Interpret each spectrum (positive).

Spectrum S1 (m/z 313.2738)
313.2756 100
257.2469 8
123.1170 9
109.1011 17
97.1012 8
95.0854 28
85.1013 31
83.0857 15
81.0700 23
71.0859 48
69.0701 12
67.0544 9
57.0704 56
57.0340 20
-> Unknown. RT = 7.7 min

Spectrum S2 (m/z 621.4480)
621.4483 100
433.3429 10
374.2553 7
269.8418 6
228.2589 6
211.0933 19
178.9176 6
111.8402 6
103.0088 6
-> Unknown. RT = 9.8 min

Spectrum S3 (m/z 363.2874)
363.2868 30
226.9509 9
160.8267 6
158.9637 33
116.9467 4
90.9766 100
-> Not annotated. RT = 8.1 min

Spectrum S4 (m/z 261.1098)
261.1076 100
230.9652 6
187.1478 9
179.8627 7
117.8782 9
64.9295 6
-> Not annotated. RT = 8.4 min

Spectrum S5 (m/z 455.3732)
455.3739 77 precursor
125.0960 71 C8H13O+
109.1010 28
107.0853 27 C8H11+
97.1012 100 C7H13+
95.0856 45
85.1011 39
83.0856 51 C6H11+
81.0699 45 C6H9+
79.0544 39 C6H7+
71.0857 52 C5H11+
69.0702 24 C5H9+
57.0703 59 C4H9+
55.0547 62 C4H7+
-> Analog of Bis(2-ethylhexyl) nonanedioate (CCCCC(CC)COC(=O)CCCCCCCC(=O)OCC(CC)CCCC); mass difference +42.0106, +C2H2O. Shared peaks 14, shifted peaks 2. So [M+H]+ of C27H50O5. The formula is firmer than the structure. RT = 8.5 min

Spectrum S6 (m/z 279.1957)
279.1955 100 precursor
261.1848 18
137.0959 39 C9H13O+
135.1171 18 C10H15+
121.1012 30 C9H13+
109.1012 28 C8H13+
107.0852 24 C8H11+
95.0855 61 C7H11+
93.0698 26 C7H9+
83.0856 20 C6H11+
81.0700 61 C6H9+
79.0545 17 C6H7+
69.0702 31 C5H9+
67.0546 41 C5H7+
-> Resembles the [M+H-H2O]+ spectrum of FA 17:2;O (m/z 265.2162); the precursor differs by +O -H2. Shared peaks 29, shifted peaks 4. Ion formula C17H27O3+. Suggests CH2 oxidized to a carbonyl. The scaffold is a hypothesis. RT = 7.9 min

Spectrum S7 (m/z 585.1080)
386.8523 5
294.8562 6
293.1168 6 C19H17O3+
175.1328 10
157.1233 10
117.0910 33 C6H13O2+
115.0756 12 C6H11O2+
108.0855 11
99.0805 8 C6H11O+
87.0441 22 C4H7O2+
59.0496 100 C3H7O+
57.0340 16 C3H5O+
-> Level 4: C24H24O17 | [M+H]+. RT = 9.9 min

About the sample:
Source given for the study: environmental samples
Instrument: Q Exactive
Method: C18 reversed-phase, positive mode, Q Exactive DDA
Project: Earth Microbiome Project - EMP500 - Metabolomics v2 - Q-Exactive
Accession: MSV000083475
